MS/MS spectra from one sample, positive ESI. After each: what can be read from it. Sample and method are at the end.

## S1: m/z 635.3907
119.049/20 = C8H7O+,135.115/33 = C10H15+,145.100/28 = C11H13+,147.044/100 = C9H7O2+,147.116/43 = C11H15+,159.117/27 = C12H15+,165.055/51 = C9H9O3+,173.132/20 = C13H17+,175.147/27 = C13H19+,187.147/37 = C14H19+,189.163/63 = C14H21+,201.164/48 = C15H21+,213.164/32 = C16H21+,389.318/22 = C29H41+,407.332/32,409.311/44 = C28H41O2+,410.311/23,435.323/82 = C30H43O2+,436.329/46,453.337/69 = C30H45O3+,454.337/28,455.346/26
-> Ion C39H55O7+, likely [M+H]+ of C39H54O7; structure open. Eluted at 7.4 min.

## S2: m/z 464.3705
74.973/6,113.129/6,121.098/14,133.087/5,148.112/19 = C10H14N+,149.094/17,150.103/9,158.096/7 = C11H12N+,161.125/5,166.124/9 = C10H16NO+,167.104/8,176.106/22 = C11H14NO+,177.107/5,194.116/17 = C11H16NO2+,204.101/6 = C12H14NO2+,222.114/100 = C12H16NO3+,223.115/12,224.114/6,240.121/18 = C12H18NO4+,241.134/7,334.185/6,352.251/6 = C20H34NO4+
-> Ion formula C28H50NO4+; adduct and structure open. Likely class: Fatty Acyls. Eluted at 11.5 min.

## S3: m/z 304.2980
91.055/14 = C7H7+,212.237/17 = C14H30N+,213.235/4,302.140/3,304.299/100 = C21H38N+ (precursor)
-> Benzododecinium, CCCCCCCCCCCC[N+](C)(C)Cc1ccccc1 or a close isomer (C21H38N, [M]+). Likely class: Benzene and substituted derivatives. Eluted at 13.3 min.
Candidates for C21H38N [M]+, with the chance of each: Benzododecinium, CCCCCCCCCCCC[N+](C)(C)Cc1ccccc1, p=0.96 | something else, p=0.04

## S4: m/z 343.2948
109.102/6 = C8H13+,171.083/7,183.173/11 = C12H23O+,221.886/7,240.233/100 = C15H30NO+,241.236/18,255.152/8,272.051/7,305.079/6,309.664/6,343.293/5 = C19H39N2O3+ (precursor)
-> Ion formula C19H39N2O3+; adduct and structure open. Likely class: Carboxylic acids and derivatives. Eluted at 4.4 min.

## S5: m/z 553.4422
109.066/11 = C7H9O+,125.062/6,153.054/14 = C8H9O3+,154.057/5,181.050/68 = C9H9O4+,182.049/14,183.061/4,199.060/100 = C9H11O5+,200.063/11,290.006/7,311.187/7 = C17H27O5+,515.419/9,550.633/20,551.307/5,551.352/10,551.389/6,551.634/7
-> Ion C33H61O6+, likely [M+H]+ of C33H60O6; structure open. Eluted at 13.3 min.
Candidates for C33H60O6 [M+H]+, with the chance of each: tris(2-ethylhexyl) cyclohexane-1,2,4-tricarboxylate, CCCCC(CC)COC(=O)C1CCC(C(=O)OCC(CC)CCCC)C(C(=O)OCC(CC)CCCC)C1, p=0.18 | tris(2-ethylhexyl) cyclohexane-1,2,3-tricarboxylate, CCCCC(CC)COC(=O)C1CCCC(C(=O)OCC(CC)CCCC)C1C(=O)OCC(CC)CCCC, p=0.13 | trioctyl cyclohexane-1,3,5-tricarboxylate, CCCCCCCCOC(=O)C1CC(C(=O)OCCCCCCCC)CC(C(=O)OCCCCCCCC)C1, p=0.06 | tris(2-ethylhexyl) cyclohexane-1,3,5-tricarboxylate, CCCCC(CC)COC(=O)C1CC(C(=O)OCC(CC)CCCC)CC(C(=O)OCC(CC)CCCC)C1, p=0.04 | tris(6-methylheptyl) cyclohexane-1,3,5-tricarboxylate, CC(C)CCCCCOC(=O)C1CC(C(=O)OCCCCCC(C)C)CC(C(=O)OCCCCCC(C)C)C1, p=0.03 | something else, p=0.56

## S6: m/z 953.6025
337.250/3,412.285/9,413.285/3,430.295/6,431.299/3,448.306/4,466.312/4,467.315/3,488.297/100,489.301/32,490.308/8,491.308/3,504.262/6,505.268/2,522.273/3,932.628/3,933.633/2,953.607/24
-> Ion formula C52H86N2NaO12+; adduct and structure open. Likely class: Steroids and steroid derivatives. Eluted at 4.2 min.

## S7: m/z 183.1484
156.138/100 = C9H18NO+,157.142/11,183.149/22 = C10H19N2O+ (precursor)
-> Ion C10H19N2O+, likely [M+H]+ of C10H18N2O; structure open. Eluted at 3.7 min.

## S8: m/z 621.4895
95.087/14 = C7H11+,97.104/14,109.102/17 = C8H13+,110.107/8,111.116/18 = C8H15+,121.100/8 = C9H13+,123.115/15 = C9H15+,137.131/9 = C10H17+,317.317/7 = C23H41+,387.399/17,388.407/8,404.391/7,405.407/71,406.409/24,423.421/20 = C28H55O2+,424.422/11,441.430/26 = C28H57O3+,442.430/7,457.416/10,459.439/100 = C28H59O4+,460.445/31,461.437/11 = C31H57O2+
-> Ion C34H69O9+, likely [M+H]+ of C34H68O9; structure open. Likely class: Fatty Acyls. Eluted at 8.1 min.
Candidates for C34H68O9 [M+H]+, with the chance of each: CC(O)CC(O)CCCCCCCCCCCCCCCCCCCCCC(O)CCOC1OC(CO)C(O)C(O)C1O, p=0.38 | something else, p=0.62

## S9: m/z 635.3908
135.117/17 = C10H15+,145.101/15 = C11H13+,147.044/100 = C9H7O2+,161.133/17 = C12H17+,165.056/16 = C9H9O3+,173.132/14 = C13H17+,175.147/20 = C13H19+,177.162/14 = C13H21+,187.148/33 = C14H19+,189.162/45 = C14H21+,201.163/22 = C15H21+,203.176/18,213.166/15 = C16H21+,389.317/18 = C29H41+,407.331/28 = C29H43O+,409.315/27,410.319/15,425.341/18 = C29H45O2+,435.326/71 = C30H43O2+,436.331/27,453.336/46 = C30H45O3+,454.336/22
-> Ion C39H55O7+, likely [M+H]+ of C39H54O7; structure open. Eluted at 7.4 min.

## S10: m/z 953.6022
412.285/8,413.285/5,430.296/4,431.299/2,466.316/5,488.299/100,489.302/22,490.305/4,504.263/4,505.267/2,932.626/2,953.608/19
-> Ion formula C52H86N2NaO12+; adduct and structure open. Likely class: Steroids and steroid derivatives. Eluted at 4.2 min.

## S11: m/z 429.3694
135.098/6,136.094/8,149.096/9 = C10H13O+,163.073/6,163.110/9 = C11H15O+,165.091/57 = C10H13O2+,166.099/8,173.132/5 = C13H17+,175.112/8 = C12H15O+,177.089/14 = C11H13O2+,189.161/6,191.107/9 = C12H15O2+,205.121/9 = C13H17O2+,325.291/6 = C24H37+,345.273/6,373.304/5,401.340/5 = C27H45O2+,411.348/13,427.302/6,427.346/6,429.372/100 = C29H49O2+ (precursor)
-> Ion formula C29H49O2+; adduct and structure open. Likely class: Prenol lipids. Eluted at 12.6 min.
Candidates for C29H48O2 [M+H]+, with the chance of each: Cc1c(C)c2c(c(C)c1O)CCC(C)(C=CCC(C)CCCC(C)CCCC(C)C)O2, p=0.26 | something else, p=0.74

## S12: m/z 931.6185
227.140/11,319.240/11,320.246/9,337.251/31,338.251/12,412.285/100 = C26H38NO3+,413.285/28,414.283/9,430.296/49 = C26H40NO4+,431.302/17,432.305/6,448.309/26 = C26H42NO5+,449.204/8,449.314/7,466.316/70 = C26H44NO6+,467.319/28,468.325/6,488.301/7,491.414/6 = C31H55O4+,504.254/7,909.298/7,931.619/53 = C52H87N2O12+ (precursor)
-> Ion formula C52H87N2O12+; adduct and structure open. Likely class: Steroids and steroid derivatives. Eluted at 4.0 min.

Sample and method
Source: Cyanobacteria
MS platform: maXis
Preparation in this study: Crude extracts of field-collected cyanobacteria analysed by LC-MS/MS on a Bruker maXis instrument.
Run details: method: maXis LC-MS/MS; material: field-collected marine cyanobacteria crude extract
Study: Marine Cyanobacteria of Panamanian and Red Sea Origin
